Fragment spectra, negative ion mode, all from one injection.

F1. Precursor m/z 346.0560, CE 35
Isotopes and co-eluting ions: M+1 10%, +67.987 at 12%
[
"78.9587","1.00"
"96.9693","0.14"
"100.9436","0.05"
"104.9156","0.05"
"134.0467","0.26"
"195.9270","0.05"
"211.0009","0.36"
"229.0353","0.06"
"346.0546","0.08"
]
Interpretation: Ion formula C10H13N5O7P-; adduct and structure open. Confidence 1.00. RT = 3.5 min.
Peak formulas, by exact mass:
78.9587 = O3P-
96.9693 = H2O4P-
134.0467 = C5H4N5-
211.0009 = C5H8O7P- loss of C5H5N5
346.0546 = C10H13N5O7P- precursor

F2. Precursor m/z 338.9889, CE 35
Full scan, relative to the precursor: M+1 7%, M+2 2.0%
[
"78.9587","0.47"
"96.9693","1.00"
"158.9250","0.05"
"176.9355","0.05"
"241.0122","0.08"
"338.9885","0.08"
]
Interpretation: C6H13O12P2-; most likely C6H14O12P2 as [M-H]-. No structure assigned. Confidence 0.99. RT = 3.6 min.
Chance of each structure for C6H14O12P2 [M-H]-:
Fosfructose, O=P(O)(O)OCC1OC(O)(COP(=O)(O)O)C(O)C1O 30%
1,6-di-O-phosphono-fructose, O=C(COP(=O)(O)O)C(O)C(O)C(O)COP(=O)(O)O 14%
Fructose 2,6-bisphosphate, O=P(O)(O)OCC1OC(CO)(OP(=O)(O)O)C(O)C1O 13%
other 43%
Peak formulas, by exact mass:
78.9587 = O3P-
96.9693 = H2O4P-
241.0122 = C6H10O8P- loss of H3PO4
338.9885 = C6H13O12P2- precursor

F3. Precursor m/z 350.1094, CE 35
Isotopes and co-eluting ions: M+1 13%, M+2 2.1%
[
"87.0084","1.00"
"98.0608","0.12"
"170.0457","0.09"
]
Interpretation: C13H20NO10-; most likely C13H21NO10 as [M-H]-. No structure assigned. Confidence 0.97. RT = 3.6 min.
Chance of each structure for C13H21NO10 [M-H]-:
N-Acetyl-9-O-acetylneuraminic acid, CC(=O)NC1C(O)CC(O)(C(=O)O)OC1C(O)C(O)COC(C)=O 47%
7-O-Acetyl-N-acetylneuraminic acid, CC(=O)NC1C(O)CC(O)(C(=O)O)OC1C(OC(C)=O)C(O)CO 10%
CC(=O)NC(C(O)CC(=O)C(=O)O)C(O)C(O)C(O)COC(C)=O 5%
CC(=O)NC1C(O)CC(O)(C(=O)O)OC1C(O)C(CO)OC(C)=O 4%
CC(=O)NC1C(OC(C)=O)CC(O)(C(=O)O)OC1C(O)C(O)CO 3%
other 31%
Peak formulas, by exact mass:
87.0084 = C3H3O3-
98.0608 = C5H8NO-
170.0457 = C7H8NO4- loss of C6H12O6

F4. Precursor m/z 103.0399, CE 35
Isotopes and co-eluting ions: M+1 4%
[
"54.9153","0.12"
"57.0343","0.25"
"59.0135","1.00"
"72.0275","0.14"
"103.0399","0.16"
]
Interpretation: Ion formula C4H7O3-; adduct and structure open. Confidence 0.99. RT = 3.6 min.
Peak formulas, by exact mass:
57.0343 = C3H5O- loss of CH2O2
59.0135 = C2H3O2- loss of C2H4O
103.0399 = C4H7O3- precursor

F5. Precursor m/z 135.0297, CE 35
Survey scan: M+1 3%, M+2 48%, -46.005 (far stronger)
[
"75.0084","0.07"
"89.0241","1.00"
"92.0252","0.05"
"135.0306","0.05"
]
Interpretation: Ion formula C4H7O5-; adduct and structure open. May be an in-source fragment. Confidence 1.00. RT = 3.6 min.
Peak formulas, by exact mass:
75.0084 = C2H3O3- loss of C2H4O2
89.0241 = C3H5O3- loss of CH2O2
135.0306 = C4H7O5- precursor

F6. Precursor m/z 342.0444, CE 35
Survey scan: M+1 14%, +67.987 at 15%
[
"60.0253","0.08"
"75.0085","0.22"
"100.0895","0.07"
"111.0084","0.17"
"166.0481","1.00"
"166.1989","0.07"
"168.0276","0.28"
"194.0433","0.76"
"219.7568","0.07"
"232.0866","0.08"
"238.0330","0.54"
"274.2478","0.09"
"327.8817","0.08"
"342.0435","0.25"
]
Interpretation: C11H13NNaO10-; most likely C11H15NO10 as [M+Na-2H]-. No structure assigned. Likely class: Carboxylic acids and derivatives. Another ion of the same compound would help confirm this. Confidence 0.93. RT = 3.6 min.
Peak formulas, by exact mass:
75.0085 = C2H3O3-
111.0084 = C5H3O3-
166.0481 = C6H9NNaO3- loss of C5H4O7
168.0276 = C5H7NNaO4- loss of C6H6O6
194.0433 = C7H9NNaO4- loss of C4H4O6
238.0330 = C8H9NNaO6- loss of C3H4O4
342.0435 = C11H13NNaO10- precursor

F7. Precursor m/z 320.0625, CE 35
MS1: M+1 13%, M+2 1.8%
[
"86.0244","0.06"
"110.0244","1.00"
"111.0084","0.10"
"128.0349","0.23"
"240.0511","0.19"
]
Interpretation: C11H14NO10-; most likely C11H15NO10 as [M-H]-. No structure assigned. Confidence 1.00. RT = 3.6 min.
Chance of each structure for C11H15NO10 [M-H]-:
O=C(O)CCC(NC(=O)CC(O)(CC(=O)O)C(=O)O)C(=O)O 47%
O=C(O)CCC(NC(=O)C(O)(CC(=O)O)CC(=O)O)C(=O)O 30%
other 23%
Peak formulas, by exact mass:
86.0244 = C3H4NO2-
110.0244 = C5H4NO2-
111.0084 = C5H3O3-
128.0349 = C5H6NO3- loss of C6H8O7
240.0511 = C10H10NO6- loss of CH4O4

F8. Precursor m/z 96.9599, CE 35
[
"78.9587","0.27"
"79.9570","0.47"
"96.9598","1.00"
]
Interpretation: Ion formula HO4S-; adduct and structure open. May be an in-source fragment. Confidence 0.95. RT = 3.6 min

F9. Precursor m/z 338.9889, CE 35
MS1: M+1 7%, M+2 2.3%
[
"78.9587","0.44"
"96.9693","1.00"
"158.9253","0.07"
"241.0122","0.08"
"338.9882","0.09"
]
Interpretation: C6H13O12P2-; most likely C6H14O12P2 as [M-H]-. No structure assigned. Confidence 0.99. RT = 3.6 min.
Chance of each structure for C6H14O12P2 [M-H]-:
Fosfructose, O=P(O)(O)OCC1OC(O)(COP(=O)(O)O)C(O)C1O 30%
1,6-di-O-phosphono-fructose, O=C(COP(=O)(O)O)C(O)C(O)C(O)COP(=O)(O)O 14%
Fructose 2,6-bisphosphate, O=P(O)(O)OCC1OC(CO)(OP(=O)(O)O)C(O)C1O 13%
other 43%
Peak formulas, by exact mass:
78.9587 = O3P-
96.9693 = H2O4P-
241.0122 = C6H10O8P- loss of H3PO4
338.9882 = C6H13O12P2- precursor

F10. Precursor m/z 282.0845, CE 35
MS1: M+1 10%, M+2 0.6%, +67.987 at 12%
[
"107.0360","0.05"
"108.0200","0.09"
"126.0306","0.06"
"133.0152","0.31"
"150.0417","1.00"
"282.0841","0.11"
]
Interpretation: C10H13N5O5, seen as [M-H]-. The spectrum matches Guanosine, N=c1nc(O)c2ncn(C3OC(CO)C(O)C3O)c2[nH]1 (MSI level 2). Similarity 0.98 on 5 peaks. RT = 3.7 min.
Peak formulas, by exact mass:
107.0360 = C4H3N4- loss of C6H9NO5
108.0200 = C4H2N3O- loss of C6H10N2O4
126.0306 = C4H4N3O2- loss of C6H8N2O3
150.0417 = C5H4N5O- (*n1cnc2c(O)nc(=N)[nH]c21)
282.0841 = C10H12N5O5- precursor

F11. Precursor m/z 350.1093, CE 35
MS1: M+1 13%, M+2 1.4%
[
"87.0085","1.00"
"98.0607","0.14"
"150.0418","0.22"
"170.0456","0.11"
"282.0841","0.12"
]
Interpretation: C13H20NO10-; most likely C13H21NO10 as [M-H]-. No structure assigned. Likely class: Organooxygen compounds. Confidence 0.97. RT = 3.7 min.
Chance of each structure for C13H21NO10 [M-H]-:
N-Acetyl-9-O-acetylneuraminic acid, CC(=O)NC1C(O)CC(O)(C(=O)O)OC1C(O)C(O)COC(C)=O 47%
7-O-Acetyl-N-acetylneuraminic acid, CC(=O)NC1C(O)CC(O)(C(=O)O)OC1C(OC(C)=O)C(O)CO 10%
CC(=O)NC(C(O)CC(=O)C(=O)O)C(O)C(O)C(O)COC(C)=O 5%
CC(=O)NC1C(O)CC(O)(C(=O)O)OC1C(O)C(CO)OC(C)=O 4%
CC(=O)NC1C(OC(C)=O)CC(O)(C(=O)O)OC1C(O)C(O)CO 3%
other 31%
Peak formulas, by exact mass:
87.0085 = C3H3O3-
98.0607 = C5H8NO-
170.0456 = C7H8NO4- loss of C6H12O6

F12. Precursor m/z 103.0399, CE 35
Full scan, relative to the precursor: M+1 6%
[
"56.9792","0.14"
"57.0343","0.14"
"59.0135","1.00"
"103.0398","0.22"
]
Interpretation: Ion formula C4H7O3-; adduct and structure open. Confidence 0.98. RT = 3.7 min.
Peak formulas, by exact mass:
57.0343 = C3H5O- loss of CH2O2
59.0135 = C2H3O2- loss of C2H4O
103.0398 = C4H7O3- precursor

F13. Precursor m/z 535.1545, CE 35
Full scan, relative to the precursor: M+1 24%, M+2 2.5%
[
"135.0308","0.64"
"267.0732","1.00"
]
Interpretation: Ion formula C20H23N8O10-; adduct and structure open. Confidence 0.99. RT = 3.7 min.
Peak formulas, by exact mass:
135.0308 = C5H3N4O-
267.0732 = C10H11N4O5-

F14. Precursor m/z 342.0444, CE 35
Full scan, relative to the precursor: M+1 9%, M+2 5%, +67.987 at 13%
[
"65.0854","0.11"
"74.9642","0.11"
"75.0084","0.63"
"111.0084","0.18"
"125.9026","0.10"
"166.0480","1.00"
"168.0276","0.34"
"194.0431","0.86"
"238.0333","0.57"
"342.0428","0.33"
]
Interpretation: C11H13NNaO10-; most likely C11H15NO10 as [M+Na-2H]-. No structure assigned. Another ion of the same compound would help confirm this. Confidence 0.93. RT = 3.7 min.
Peak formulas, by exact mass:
75.0084 = C2H3O3-
111.0084 = C5H3O3-
166.0480 = C6H9NNaO3- loss of C5H4O7
168.0276 = C5H7NNaO4- loss of C6H6O6
194.0431 = C7H9NNaO4- loss of C4H4O6
238.0333 = C8H9NNaO6- loss of C3H4O4
342.0428 = C11H13NNaO10- precursor

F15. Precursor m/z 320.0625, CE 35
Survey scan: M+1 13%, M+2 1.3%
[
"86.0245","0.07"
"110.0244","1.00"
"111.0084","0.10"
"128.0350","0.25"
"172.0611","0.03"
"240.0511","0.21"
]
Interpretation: C11H14NO10-; most likely C11H15NO10 as [M-H]-. No structure assigned. Confidence 1.00. RT = 3.7 min.
Chance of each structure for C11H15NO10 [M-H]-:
O=C(O)CCC(NC(=O)CC(O)(CC(=O)O)C(=O)O)C(=O)O 47%
O=C(O)CCC(NC(=O)C(O)(CC(=O)O)CC(=O)O)C(=O)O 30%
other 23%
Peak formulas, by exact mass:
86.0245 = C3H4NO2-
110.0244 = C5H4NO2-
111.0084 = C5H3O3-
128.0350 = C5H6NO3- loss of C6H8O7
240.0511 = C10H10NO6- loss of CH4O4

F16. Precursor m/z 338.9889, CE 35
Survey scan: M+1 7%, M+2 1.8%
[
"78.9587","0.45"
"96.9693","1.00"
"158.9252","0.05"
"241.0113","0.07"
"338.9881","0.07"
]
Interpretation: C6H13O12P2-; most likely C6H14O12P2 as [M-H]-. No structure assigned. Confidence 0.99. RT = 3.7 min.
Chance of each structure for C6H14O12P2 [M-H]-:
Fosfructose, O=P(O)(O)OCC1OC(O)(COP(=O)(O)O)C(O)C1O 30%
1,6-di-O-phosphono-fructose, O=C(COP(=O)(O)O)C(O)C(O)C(O)COP(=O)(O)O 14%
Fructose 2,6-bisphosphate, O=P(O)(O)OCC1OC(CO)(OP(=O)(O)O)C(O)C1O 13%
other 43%
Peak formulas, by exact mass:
78.9587 = O3P-
96.9693 = H2O4P-
241.0113 = C6H10O8P- loss of H3PO4
338.9881 = C6H13O12P2- precursor

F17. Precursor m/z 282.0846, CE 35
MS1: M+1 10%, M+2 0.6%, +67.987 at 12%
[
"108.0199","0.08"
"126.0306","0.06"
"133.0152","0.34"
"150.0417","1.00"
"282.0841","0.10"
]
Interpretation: Putatively Guanosine (C10H13N5O5, [M-H]-): N=c1nc(O)c2ncn(C3OC(CO)C(O)C3O)c2[nH]1. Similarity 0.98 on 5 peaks. RT = 3.7 min.
Peak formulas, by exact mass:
108.0199 = C4H2N3O- loss of C6H10N2O4
126.0306 = C4H4N3O2- loss of C6H8N2O3
150.0417 = C5H4N5O- (*n1cnc2c(O)nc(=N)[nH]c21)
282.0841 = C10H12N5O5- precursor

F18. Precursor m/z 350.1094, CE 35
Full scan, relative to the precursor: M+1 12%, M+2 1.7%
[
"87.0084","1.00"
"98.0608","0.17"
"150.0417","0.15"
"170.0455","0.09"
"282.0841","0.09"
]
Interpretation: C13H20NO10-; most likely C13H21NO10 as [M-H]-. No structure assigned. Confidence 0.97. RT = 3.8 min.
Chance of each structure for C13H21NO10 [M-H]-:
N-Acetyl-9-O-acetylneuraminic acid, CC(=O)NC1C(O)CC(O)(C(=O)O)OC1C(O)C(O)COC(C)=O 47%
7-O-Acetyl-N-acetylneuraminic acid, CC(=O)NC1C(O)CC(O)(C(=O)O)OC1C(OC(C)=O)C(O)CO 10%
CC(=O)NC(C(O)CC(=O)C(=O)O)C(O)C(O)C(O)COC(C)=O 5%
CC(=O)NC1C(O)CC(O)(C(=O)O)OC1C(O)C(CO)OC(C)=O 4%
CC(=O)NC1C(OC(C)=O)CC(O)(C(=O)O)OC1C(O)C(O)CO 3%
other 31%
Peak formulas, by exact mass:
87.0084 = C3H3O3-
98.0608 = C5H8NO-
170.0455 = C7H8NO4- loss of C6H12O6

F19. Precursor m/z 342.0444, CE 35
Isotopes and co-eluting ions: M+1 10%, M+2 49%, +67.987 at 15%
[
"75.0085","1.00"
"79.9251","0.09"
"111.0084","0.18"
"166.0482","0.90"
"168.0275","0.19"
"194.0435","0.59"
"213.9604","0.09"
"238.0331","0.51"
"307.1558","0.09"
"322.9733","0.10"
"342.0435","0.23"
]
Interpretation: C11H13NNaO10-; most likely C11H15NO10 as [M+Na-2H]-. No structure assigned. Likely class: Carboxylic acids and derivatives. Another ion of the same compound would help confirm this. Confidence 0.93. RT = 3.8 min.
Peak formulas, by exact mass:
75.0085 = C2H3O3-
111.0084 = C5H3O3-
166.0482 = C6H9NNaO3- loss of C5H4O7
168.0275 = C5H7NNaO4- loss of C6H6O6
194.0435 = C7H9NNaO4- loss of C4H4O6
213.9604 = C4HNNaO8- loss of C7H12O2
238.0331 = C8H9NNaO6- loss of C3H4O4
342.0435 = C11H13NNaO10- precursor

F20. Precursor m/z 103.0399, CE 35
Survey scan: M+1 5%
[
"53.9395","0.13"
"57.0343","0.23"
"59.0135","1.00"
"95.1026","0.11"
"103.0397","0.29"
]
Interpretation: Ion formula C4H7O3-; adduct and structure open. Confidence 0.97. RT = 3.8 min.
Peak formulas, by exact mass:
57.0343 = C3H5O- loss of CH2O2
59.0135 = C2H3O2- loss of C2H4O
103.0397 = C4H7O3- precursor

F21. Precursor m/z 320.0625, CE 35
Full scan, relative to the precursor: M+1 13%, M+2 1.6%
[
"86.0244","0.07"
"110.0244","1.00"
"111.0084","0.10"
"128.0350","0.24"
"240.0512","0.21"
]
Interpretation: C11H14NO10-; most likely C11H15NO10 as [M-H]-. No structure assigned. Likely class: Carboxylic acids and derivatives. Confidence 1.00. RT = 3.8 min.
Chance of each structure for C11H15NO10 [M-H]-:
O=C(O)CCC(NC(=O)CC(O)(CC(=O)O)C(=O)O)C(=O)O 47%
O=C(O)CCC(NC(=O)C(O)(CC(=O)O)CC(=O)O)C(=O)O 30%
other 23%
Peak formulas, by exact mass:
86.0244 = C3H4NO2-
110.0244 = C5H4NO2-
111.0084 = C5H3O3-
128.0350 = C5H6NO3- loss of C6H8O7
240.0512 = C10H10NO6- loss of CH4O4

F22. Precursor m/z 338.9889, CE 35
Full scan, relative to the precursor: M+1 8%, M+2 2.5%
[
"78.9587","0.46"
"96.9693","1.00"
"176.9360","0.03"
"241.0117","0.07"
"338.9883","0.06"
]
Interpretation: C6H13O12P2-; most likely C6H14O12P2 as [M-H]-. No structure assigned. Confidence 0.99. RT = 3.8 min.
Chance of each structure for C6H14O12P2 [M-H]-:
Fosfructose, O=P(O)(O)OCC1OC(O)(COP(=O)(O)O)C(O)C1O 30%
1,6-di-O-phosphono-fructose, O=C(COP(=O)(O)O)C(O)C(O)C(O)COP(=O)(O)O 14%
Fructose 2,6-bisphosphate, O=P(O)(O)OCC1OC(CO)(OP(=O)(O)O)C(O)C1O 13%
other 43%
Peak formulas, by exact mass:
78.9587 = O3P-
96.9693 = H2O4P-
241.0117 = C6H10O8P- loss of H3PO4
338.9883 = C6H13O12P2- precursor

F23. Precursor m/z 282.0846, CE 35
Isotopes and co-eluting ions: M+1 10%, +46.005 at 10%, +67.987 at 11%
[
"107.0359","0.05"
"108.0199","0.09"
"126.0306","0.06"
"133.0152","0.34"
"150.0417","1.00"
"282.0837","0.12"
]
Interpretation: Neutral formula C10H13N5O5 ([M-H]-); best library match Guanosine, SMILES N=c1nc(O)c2ncn(C3OC(CO)C(O)C3O)c2[nH]1. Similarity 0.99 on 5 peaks. RT = 3.8 min.
Peak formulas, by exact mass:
107.0359 = C4H3N4- loss of C6H9NO5
108.0199 = C4H2N3O- loss of C6H10N2O4
126.0306 = C4H4N3O2- loss of C6H8N2O3
150.0417 = C5H4N5O- (*n1cnc2c(O)nc(=N)[nH]c21)
282.0837 = C10H12N5O5- precursor

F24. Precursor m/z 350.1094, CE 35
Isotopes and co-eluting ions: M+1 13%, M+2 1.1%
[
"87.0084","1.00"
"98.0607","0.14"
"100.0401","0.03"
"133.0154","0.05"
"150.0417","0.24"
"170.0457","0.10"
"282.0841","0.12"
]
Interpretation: C13H20NO10-; most likely C13H21NO10 as [M-H]-. No structure assigned. Confidence 0.97. RT = 3.8 min.
Chance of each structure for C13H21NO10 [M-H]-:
N-Acetyl-9-O-acetylneuraminic acid, CC(=O)NC1C(O)CC(O)(C(=O)O)OC1C(O)C(O)COC(C)=O 47%
7-O-Acetyl-N-acetylneuraminic acid, CC(=O)NC1C(O)CC(O)(C(=O)O)OC1C(OC(C)=O)C(O)CO 10%
CC(=O)NC(C(O)CC(=O)C(=O)O)C(O)C(O)C(O)COC(C)=O 5%
CC(=O)NC1C(O)CC(O)(C(=O)O)OC1C(O)C(CO)OC(C)=O 4%
CC(=O)NC1C(OC(C)=O)CC(O)(C(=O)O)OC1C(O)C(O)CO 3%
other 31%
Peak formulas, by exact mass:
87.0084 = C3H3O3-
98.0607 = C5H8NO-
170.0457 = C7H8NO4- loss of C6H12O6

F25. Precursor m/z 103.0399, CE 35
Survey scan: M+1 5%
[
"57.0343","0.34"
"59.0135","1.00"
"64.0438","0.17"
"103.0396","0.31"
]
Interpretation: Ion formula C4H7O3-; adduct and structure open. Confidence 0.99. RT = 3.9 min.
Peak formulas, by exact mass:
57.0343 = C3H5O- loss of CH2O2
59.0135 = C2H3O2- loss of C2H4O
103.0396 = C4H7O3- precursor

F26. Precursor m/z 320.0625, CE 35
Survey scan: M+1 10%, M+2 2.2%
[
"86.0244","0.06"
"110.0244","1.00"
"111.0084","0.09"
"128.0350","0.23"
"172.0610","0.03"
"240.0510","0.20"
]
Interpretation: C11H14NO10-; most likely C11H15NO10 as [M-H]-. No structure assigned. Confidence 1.00. RT = 3.9 min.
Chance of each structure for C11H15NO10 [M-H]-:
O=C(O)CCC(NC(=O)CC(O)(CC(=O)O)C(=O)O)C(=O)O 47%
O=C(O)CCC(NC(=O)C(O)(CC(=O)O)CC(=O)O)C(=O)O 30%
other 23%
Peak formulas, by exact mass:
86.0244 = C3H4NO2-
110.0244 = C5H4NO2-
111.0084 = C5H3O3-
128.0350 = C5H6NO3- loss of C6H8O7
240.0510 = C10H10NO6- loss of CH4O4

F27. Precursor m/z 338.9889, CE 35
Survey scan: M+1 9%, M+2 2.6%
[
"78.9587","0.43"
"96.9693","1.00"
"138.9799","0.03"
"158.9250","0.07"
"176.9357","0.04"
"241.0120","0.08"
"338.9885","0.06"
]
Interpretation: C6H13O12P2-; most likely C6H14O12P2 as [M-H]-. No structure assigned. Confidence 0.99. RT = 3.9 min.
Chance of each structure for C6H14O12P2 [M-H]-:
Fosfructose, O=P(O)(O)OCC1OC(O)(COP(=O)(O)O)C(O)C1O 30%
1,6-di-O-phosphono-fructose, O=C(COP(=O)(O)O)C(O)C(O)C(O)COP(=O)(O)O 14%
Fructose 2,6-bisphosphate, O=P(O)(O)OCC1OC(CO)(OP(=O)(O)O)C(O)C1O 13%
other 43%
Peak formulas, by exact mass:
78.9587 = O3P-
96.9693 = H2O4P-
241.0120 = C6H10O8P- loss of H3PO4
338.9885 = C6H13O12P2- precursor

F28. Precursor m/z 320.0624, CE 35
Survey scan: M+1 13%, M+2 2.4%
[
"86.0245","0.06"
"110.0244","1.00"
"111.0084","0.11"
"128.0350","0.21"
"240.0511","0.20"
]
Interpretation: C11H14NO10-; most likely C11H15NO10 as [M-H]-. No structure assigned. Confidence 1.00. RT = 4.0 min.
Chance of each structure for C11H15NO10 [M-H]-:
O=C(O)CCC(NC(=O)CC(O)(CC(=O)O)C(=O)O)C(=O)O 47%
O=C(O)CCC(NC(=O)C(O)(CC(=O)O)CC(=O)O)C(=O)O 30%
other 23%
Peak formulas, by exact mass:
86.0245 = C3H4NO2-
110.0244 = C5H4NO2-
111.0084 = C5H3O3-
128.0350 = C5H6NO3- loss of C6H8O7
240.0511 = C10H10NO6- loss of CH4O4

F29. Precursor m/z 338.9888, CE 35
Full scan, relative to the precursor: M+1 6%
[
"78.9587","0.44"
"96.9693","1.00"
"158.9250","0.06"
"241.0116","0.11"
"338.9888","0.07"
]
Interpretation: C6H13O12P2-; most likely C6H14O12P2 as [M-H]-. No structure assigned. Confidence 0.99. RT = 4.0 min.
Chance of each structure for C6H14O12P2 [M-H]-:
Fosfructose, O=P(O)(O)OCC1OC(O)(COP(=O)(O)O)C(O)C1O 30%
1,6-di-O-phosphono-fructose, O=C(COP(=O)(O)O)C(O)C(O)C(O)COP(=O)(O)O 14%
Fructose 2,6-bisphosphate, O=P(O)(O)OCC1OC(CO)(OP(=O)(O)O)C(O)C1O 13%
other 43%
Peak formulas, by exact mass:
78.9587 = O3P-
96.9693 = H2O4P-
241.0116 = C6H10O8P- loss of H3PO4
338.9888 = C6H13O12P2- precursor

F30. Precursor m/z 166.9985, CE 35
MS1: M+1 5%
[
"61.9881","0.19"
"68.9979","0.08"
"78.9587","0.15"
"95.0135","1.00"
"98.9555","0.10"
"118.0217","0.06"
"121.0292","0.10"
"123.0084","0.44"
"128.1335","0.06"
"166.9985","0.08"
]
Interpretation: Ion formula C7H3O5-; adduct and structure open. Confidence 1.00. RT = 4.0 min.
Peak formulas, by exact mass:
68.9979 = C3HO2- loss of C4H2O3
95.0135 = C5H3O2- loss of C2O3
166.9985 = C7H3O5- precursor

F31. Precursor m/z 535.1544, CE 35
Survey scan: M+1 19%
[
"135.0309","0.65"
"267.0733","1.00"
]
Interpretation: Ion formula C20H23N8O10-; adduct and structure open. Confidence 0.99. RT = 4.0 min.
Peak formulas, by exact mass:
135.0309 = C5H3N4O-

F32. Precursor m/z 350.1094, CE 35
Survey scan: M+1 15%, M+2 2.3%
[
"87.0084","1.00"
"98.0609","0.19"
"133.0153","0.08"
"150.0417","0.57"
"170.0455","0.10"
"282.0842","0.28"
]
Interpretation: C13H20NO10-; most likely C13H21NO10 as [M-H]-. No structure assigned. Confidence 0.96. RT = 4.0 min.
Chance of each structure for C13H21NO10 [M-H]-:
N-Acetyl-9-O-acetylneuraminic acid, CC(=O)NC1C(O)CC(O)(C(=O)O)OC1C(O)C(O)COC(C)=O 47%
7-O-Acetyl-N-acetylneuraminic acid, CC(=O)NC1C(O)CC(O)(C(=O)O)OC1C(OC(C)=O)C(O)CO 10%
CC(=O)NC(C(O)CC(=O)C(=O)O)C(O)C(O)C(O)COC(C)=O 5%
CC(=O)NC1C(O)CC(O)(C(=O)O)OC1C(O)C(CO)OC(C)=O 4%
CC(=O)NC1C(OC(C)=O)CC(O)(C(=O)O)OC1C(O)C(O)CO 3%
other 31%
Peak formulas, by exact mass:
87.0084 = C3H3O3-
98.0609 = C5H8NO-
170.0455 = C7H8NO4- loss of C6H12O6

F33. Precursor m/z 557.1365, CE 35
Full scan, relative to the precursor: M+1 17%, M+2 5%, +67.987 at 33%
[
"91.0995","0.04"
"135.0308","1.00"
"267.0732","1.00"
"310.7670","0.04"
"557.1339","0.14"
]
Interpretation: Ion formula C20H22N8NaO10-; adduct and structure open. Another ion of the same compound would help confirm this. Confidence 0.97. RT = 4.0 min.
Peak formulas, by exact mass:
135.0308 = C5H3N4O-
267.0732 = C10H11N4O5-
557.1339 = C20H22N8NaO10- precursor

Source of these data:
Organism: Homo sapiens
Instrument: Thermo Fusion Tribrid Orbitrap
Preparation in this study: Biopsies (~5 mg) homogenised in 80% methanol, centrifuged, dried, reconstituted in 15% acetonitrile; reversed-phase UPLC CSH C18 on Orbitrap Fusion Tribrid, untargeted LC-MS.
Treatment: before FMT-AID
Clinical group: ulcerative colitis
Material: colon biopsy
Run details: sample source: Biopsy; factor: Pre-FMT
Study: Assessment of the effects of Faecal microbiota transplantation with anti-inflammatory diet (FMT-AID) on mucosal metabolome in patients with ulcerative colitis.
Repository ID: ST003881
